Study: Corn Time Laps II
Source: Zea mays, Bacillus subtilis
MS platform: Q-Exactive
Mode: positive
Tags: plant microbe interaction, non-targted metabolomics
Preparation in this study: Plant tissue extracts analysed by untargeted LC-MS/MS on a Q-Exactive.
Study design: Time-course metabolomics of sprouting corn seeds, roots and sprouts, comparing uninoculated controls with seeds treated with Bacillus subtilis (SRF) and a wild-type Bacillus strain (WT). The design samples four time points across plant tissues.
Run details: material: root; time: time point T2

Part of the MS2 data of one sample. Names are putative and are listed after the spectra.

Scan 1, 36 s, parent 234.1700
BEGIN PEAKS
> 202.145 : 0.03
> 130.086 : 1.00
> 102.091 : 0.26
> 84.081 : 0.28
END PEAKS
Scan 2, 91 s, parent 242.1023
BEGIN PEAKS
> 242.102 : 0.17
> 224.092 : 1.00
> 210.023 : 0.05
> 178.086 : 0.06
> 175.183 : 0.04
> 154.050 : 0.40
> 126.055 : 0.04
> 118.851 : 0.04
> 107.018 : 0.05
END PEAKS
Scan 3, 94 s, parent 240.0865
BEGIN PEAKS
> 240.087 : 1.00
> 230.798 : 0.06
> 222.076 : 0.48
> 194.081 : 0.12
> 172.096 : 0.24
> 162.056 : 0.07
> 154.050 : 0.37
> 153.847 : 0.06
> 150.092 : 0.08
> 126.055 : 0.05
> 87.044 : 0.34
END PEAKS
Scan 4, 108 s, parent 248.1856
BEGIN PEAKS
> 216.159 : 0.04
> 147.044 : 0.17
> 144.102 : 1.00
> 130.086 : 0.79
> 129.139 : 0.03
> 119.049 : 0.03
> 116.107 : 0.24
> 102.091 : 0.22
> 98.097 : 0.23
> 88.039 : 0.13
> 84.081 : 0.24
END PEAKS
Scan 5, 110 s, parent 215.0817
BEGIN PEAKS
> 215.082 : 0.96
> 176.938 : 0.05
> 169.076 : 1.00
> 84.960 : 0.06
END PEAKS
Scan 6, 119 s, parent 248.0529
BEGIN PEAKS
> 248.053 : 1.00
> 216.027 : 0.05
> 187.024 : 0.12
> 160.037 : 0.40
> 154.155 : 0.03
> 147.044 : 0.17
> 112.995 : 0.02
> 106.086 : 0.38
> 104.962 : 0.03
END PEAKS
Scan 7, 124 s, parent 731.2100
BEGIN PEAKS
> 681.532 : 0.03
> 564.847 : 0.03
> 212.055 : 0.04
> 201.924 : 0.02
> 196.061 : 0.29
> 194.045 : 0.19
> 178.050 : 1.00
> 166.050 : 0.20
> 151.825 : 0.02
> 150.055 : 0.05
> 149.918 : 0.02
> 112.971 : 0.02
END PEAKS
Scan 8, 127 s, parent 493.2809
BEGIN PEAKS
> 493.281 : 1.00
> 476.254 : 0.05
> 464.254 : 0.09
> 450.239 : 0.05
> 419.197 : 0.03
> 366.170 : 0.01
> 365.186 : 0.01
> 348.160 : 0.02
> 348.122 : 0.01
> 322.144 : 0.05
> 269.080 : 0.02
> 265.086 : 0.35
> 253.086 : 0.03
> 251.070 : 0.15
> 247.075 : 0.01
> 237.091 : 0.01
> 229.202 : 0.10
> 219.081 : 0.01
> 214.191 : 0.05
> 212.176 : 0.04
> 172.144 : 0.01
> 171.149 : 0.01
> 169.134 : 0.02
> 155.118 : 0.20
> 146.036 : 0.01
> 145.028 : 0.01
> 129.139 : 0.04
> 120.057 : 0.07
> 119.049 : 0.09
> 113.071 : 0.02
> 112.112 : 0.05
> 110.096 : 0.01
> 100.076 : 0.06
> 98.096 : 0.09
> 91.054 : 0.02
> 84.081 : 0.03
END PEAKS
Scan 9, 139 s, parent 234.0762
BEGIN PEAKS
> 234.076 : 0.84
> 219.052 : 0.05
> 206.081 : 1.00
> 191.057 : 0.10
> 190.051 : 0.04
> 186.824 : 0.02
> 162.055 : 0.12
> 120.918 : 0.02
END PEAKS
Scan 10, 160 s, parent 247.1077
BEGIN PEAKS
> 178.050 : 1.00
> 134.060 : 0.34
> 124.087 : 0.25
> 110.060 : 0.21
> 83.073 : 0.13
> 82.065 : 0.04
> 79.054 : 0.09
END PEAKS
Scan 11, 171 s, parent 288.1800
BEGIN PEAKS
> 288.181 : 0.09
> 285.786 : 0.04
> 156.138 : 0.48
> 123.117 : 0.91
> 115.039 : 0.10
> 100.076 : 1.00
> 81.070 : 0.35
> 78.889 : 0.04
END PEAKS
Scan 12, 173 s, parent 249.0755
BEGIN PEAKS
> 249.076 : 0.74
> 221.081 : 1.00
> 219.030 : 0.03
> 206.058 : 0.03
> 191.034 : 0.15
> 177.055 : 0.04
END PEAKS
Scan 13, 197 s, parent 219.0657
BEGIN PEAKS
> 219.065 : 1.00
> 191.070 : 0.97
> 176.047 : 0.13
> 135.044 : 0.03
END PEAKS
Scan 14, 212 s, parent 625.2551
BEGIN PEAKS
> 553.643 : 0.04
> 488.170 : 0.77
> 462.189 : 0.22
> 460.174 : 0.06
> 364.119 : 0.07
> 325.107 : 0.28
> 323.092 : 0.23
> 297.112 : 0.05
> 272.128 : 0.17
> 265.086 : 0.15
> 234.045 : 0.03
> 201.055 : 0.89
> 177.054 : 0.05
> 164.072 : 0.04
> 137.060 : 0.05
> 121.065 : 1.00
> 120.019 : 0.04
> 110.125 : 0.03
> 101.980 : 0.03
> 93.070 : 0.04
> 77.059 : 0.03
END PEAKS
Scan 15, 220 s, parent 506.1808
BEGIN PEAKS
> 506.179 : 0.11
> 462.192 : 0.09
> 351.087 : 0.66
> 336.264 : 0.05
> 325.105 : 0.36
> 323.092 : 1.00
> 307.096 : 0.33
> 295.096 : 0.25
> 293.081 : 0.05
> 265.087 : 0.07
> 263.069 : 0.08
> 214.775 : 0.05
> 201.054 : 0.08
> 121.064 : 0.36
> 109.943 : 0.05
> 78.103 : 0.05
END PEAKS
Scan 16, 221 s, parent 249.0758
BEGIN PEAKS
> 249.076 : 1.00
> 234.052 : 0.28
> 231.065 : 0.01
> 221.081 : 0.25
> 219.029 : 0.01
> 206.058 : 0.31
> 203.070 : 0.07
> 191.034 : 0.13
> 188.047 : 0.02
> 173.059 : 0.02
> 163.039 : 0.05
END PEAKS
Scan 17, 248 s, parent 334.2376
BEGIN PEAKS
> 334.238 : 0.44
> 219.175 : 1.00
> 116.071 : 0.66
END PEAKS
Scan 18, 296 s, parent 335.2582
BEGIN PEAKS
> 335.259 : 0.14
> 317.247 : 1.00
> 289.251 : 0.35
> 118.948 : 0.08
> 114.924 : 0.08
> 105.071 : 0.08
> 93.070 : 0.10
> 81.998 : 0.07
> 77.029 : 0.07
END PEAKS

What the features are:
1 (234.1700): Ion formula C11H24NO4+; adduct and structure open. Likely class: Carboxylic acids and derivatives.
Peak formulas, by exact mass: 84.081 = C5H10N+; 102.091 = C5H12NO+; 130.086 = C6H12NO2+
2 (242.1023): Ion C11H16NO5+, likely [M+H]+ of C11H15NO5; structure open.
Peak formulas, by exact mass: 126.055 = C6H8NO2+; 154.050 = C7H8NO3+ (C4H8O2 lost); 178.086 = C10H12NO2+ (CH2O2 + H2O lost); 224.092 = C11H14NO4+ (H2O lost); 242.102 = C11H16NO5+ precursor
3 (240.0865): Ion C11H14NO5+, likely [M+H]+ of C11H13NO5; structure open.
Peak formulas, by exact mass: 87.044 = C4H7O2+; 126.055 = C6H8NO2+; 150.092 = C9H12NO+ (C2H2O4 lost); 154.050 = C7H8NO3+ (C4H6O2 lost); 162.056 = C9H8NO2+ (C2H6O3 lost); 194.081 = C10H12NO3+ (CH2O2 lost); 222.076 = C11H12NO4+ (H2O lost); 240.087 = C11H14NO5+ precursor
4 (248.1856): Ion formula C12H26NO4+; adduct and structure open. Likely class: Carboxylic acids and derivatives.
Peak formulas, by exact mass: 84.081 = C5H10N+; 88.039 = C3H6NO2+; 98.097 = C6H12N+; 102.091 = C5H12NO+; 116.107 = C6H14NO+; 130.086 = C6H12NO2+; 144.102 = C7H14NO2+; 216.159 = C11H22NO3+ (CH4O lost)
5 (215.0817): Best ion formula, uncertain: C12H11N2O2+.
Possible structures for C12H10N2O2 [M+H]+ (probability): 4,9-dihydro-3H-pyrido[3,4-b]indole-3-carboxylic acid, O=C(O)C1Cc2c([nH]c3ccccc23)C=N1: 35%; something else: 65%
Peak formulas, by exact mass: 169.076 = C11H9N2+ (CH2O2 lost); 215.082 = C12H11N2O2+ precursor
6 (248.0529): Ion C10H11NNaO5+, likely [M+Na]+ of C10H11NO5; structure open. Another ion of the same compound would help confirm this.
Peak formulas, by exact mass: 147.044 = C9H7O2+; 160.037 = C7H7NNaO2+ (C3H4O3 lost); 187.024 = C8H6NNaO3+•; 216.027 = C9H7NNaO4+ (CH4O lost); 248.053 = C10H11NNaO5+ precursor
7 (731.2100): Not annotated.
8 (493.2809): Ion formula C28H37N4O4+; adduct and structure open. Likely class: 2-arylbenzofuran flavonoids. Possibly formed in the source.
Peak formulas, by exact mass: 84.081 = C5H10N+; 91.054 = C7H7+; 98.096 = C6H12N+; 100.076 = C5H10NO+; 112.112 = C7H14N+; 113.071 = C5H9N2O+; 119.049 = C8H7O+; 120.057 = C8H8O+•; 129.139 = C7H17N2+; 155.118 = C8H15N2O+; 169.134 = C9H17N2O+; 212.176 = C11H22N3O+; 214.191 = C11H24N3O+; 229.202 = C11H25N4O+; 251.070 = C16H11O3+; 253.086 = C16H13O3+; 265.086 = C17H13O3+; 269.080 = C16H13O4+; 322.144 = C20H20NO3+; 348.160 = C22H22NO3+; 419.197 = C25H27N2O4+ (C3H10N2 lost); 450.239 = C26H32N3O4+ (C2H5N lost); 464.254 = C27H34N3O4+ (CH3N lost); 476.254 = C28H34N3O4+ (NH3 lost); 493.281 = C28H37N4O4+ precursor
9 (234.0762): Ion formula C12H12NO4+; adduct and structure open.
Peak formulas, by exact mass: 162.055 = C9H8NO2+ (C3H4O2 lost); 190.051 = C10H8NO3+ (C2H4O lost); 206.081 = C11H12NO3+ (CO lost); 234.076 = C12H12NO4+ precursor
10 (247.1077): Best ion formula, uncertain: C13H15N2O3+.
Possible structures for C13H14N2O3 [M+H]+ (probability): COc1cc2c(cc1O)N=CC1CCCN1C2=O: 10%; COc1ccc2c(c1)C(=O)N1CCCC1C(=O)N2: 5%; something else: 85%
Peak formulas, by exact mass: 79.054 = C6H7+; 110.060 = C6H8NO+; 134.060 = C8H8NO+; 178.050 = C9H8NO3+ (C4H7N lost)
11 (288.1800): Ion C14H26NO5+, likely [M+H]+ of C14H25NO5; structure open.
Possible structures for C14H25NO5 [M+H]+ (probability): COC(=O)CCC(=O)OC1CC(C)(C)N(O)C(C)(C)C1: 8%; CC1(C)CC(OC(=O)CCCC(=O)O)CC(C)(C)N1O (in silico): 6%; CC(CC(=O)O)C(=O)OC1CC(C)(C)N(O)C(C)(C)C1: 5%; something else: 81%
Peak formulas, by exact mass: 81.070 = C6H9+; 100.076 = C5H10NO+; 115.039 = C5H7O3+; 123.117 = C9H15+; 156.138 = C9H18NO+; 288.181 = C14H26NO5+ precursor
12 (249.0755): Ion formula C13H13O5+; adduct and structure open.
Peak formulas, by exact mass: 191.034 = C10H7O4+ (C3H6O lost); 221.081 = C12H13O4+ (CO lost); 249.076 = C13H13O5+ precursor
13 (219.0657): Ion C12H11O4+, likely [M+H]+ of C12H10O4; structure open.
Possible structures for C12H10O4 [M+H]+ (probability): 4-hydroxy-7-methoxy-3-methylnaphthalene-1,2-dione, COc1ccc2c(c1)C(=O)C(=O)C(C)=C2O: 9%; 5-hydroxy-2-methoxy-7-methylnaphthalene-1,4-dione, COC1=CC(=O)c2c(O)cc(C)cc2C1=O: 5%; 8-Hydroxy-2-methoxy-6-methyl-1,4-naphthoquinone, COC1=CC(=O)c2cc(C)cc(O)c2C1=O: 4%; something else: 82%
Peak formulas, by exact mass: 176.047 = C10H8O3+•; 191.070 = C11H11O3+ (CO lost); 219.065 = C12H11O4+ precursor
14 (625.2551): Ion C36H37N2O8+, likely [M+H]+ of C36H36N2O8; structure open.
Possible structures for C36H36N2O8 [M+H]+ (probability): Cannabisin D, COc1cc(C2c3cc(O)c(OC)cc3C=C(C(=O)NCCc3ccc(O)cc3)C2C(=O)NCCc2ccc(O)cc2)ccc1O: 10%; Grossamide or its isomer, COc1cc(C2Oc3c(OC)cc(C=CC(=O)NCCc4ccc(O)cc4)cc3C2C(=O)NCCc2ccc(O)cc2)ccc1O: 9%; Heliotropamide, COc1cc(C=C2C(=O)N(CCc3ccc(O)cc3)C(c3ccc(O)c(OC)c3)C2C(=O)NCCc2ccc(O)cc2)ccc1O: 5%; COc1cc(C=C(C(=O)NCCc2ccc(O)cc2)C(=Cc2ccc(O)c(OC)c2)C(=O)NCCc2ccc(O)cc2)ccc1O: 5%; COc1cc(C2c3cc(O)c(OC)cc3C(=CC(=O)NCCc3ccc(O)cc3)C2C(=O)NCCc2ccc(O)cc2)ccc1O: 5%; something else: 66%
Peak formulas, by exact mass: 93.070 = C7H9+; 121.065 = C8H9O+; 137.060 = C8H9O2+; 177.054 = C10H9O3+; 201.055 = C12H9O3+; 265.086 = C17H13O3+; 272.128 = C16H18NO3+; 297.112 = C18H17O4+; 323.092 = C19H15O5+; 325.107 = C19H17O5+; 364.119 = C21H18NO5+; 460.174 = C27H26NO6+; 462.189 = C27H28NO6+; 488.170 = C28H26NO7+
15 (506.1808): Ion formula C28H28NO8+; adduct and structure open.
Peak formulas, by exact mass: 121.064 = C8H9O+; 201.054 = C12H9O3+; 263.069 = C17H11O3+; 265.087 = C17H13O3+; 293.081 = C18H13O4+; 295.096 = C18H15O4+; 307.096 = C19H15O4+; 323.092 = C19H15O5+; 325.105 = C19H17O5+; 351.087 = C20H15O6+; 462.192 = C27H28NO6+ (CO2 lost); 506.179 = C28H28NO8+ precursor
16 (249.0758): Ion C13H13O5+, likely [M+H]+ of C13H12O5; structure open.
Peak formulas, by exact mass: 163.039 = C9H7O3+ (C4H6O2 lost); 173.059 = C11H9O2+ (C2H4O3 lost); 191.034 = C10H7O4+ (C3H6O lost); 203.070 = C12H11O3+ (CH2O2 lost); 206.058 = C11H10O4+•; 219.029 = C11H7O5+ (C2H6 lost); 221.081 = C12H13O4+ (CO lost); 234.052 = C12H10O5+•; 249.076 = C13H13O5+ precursor
17 (334.2376): Ion formula C20H32NO3+; adduct and structure open.
Peak formulas, by exact mass: 116.071 = C5H10NO2+; 219.175 = C15H23O+; 334.238 = C20H32NO3+ precursor
18 (335.2582): Ion formula C21H35O3+; adduct and structure open.
Peak formulas, by exact mass: 93.070 = C7H9+; 105.071 = C8H9+; 289.251 = C20H33O+ (CH2O2 lost); 317.247 = C21H33O2+ (H2O lost); 335.259 = C21H35O3+ precursor
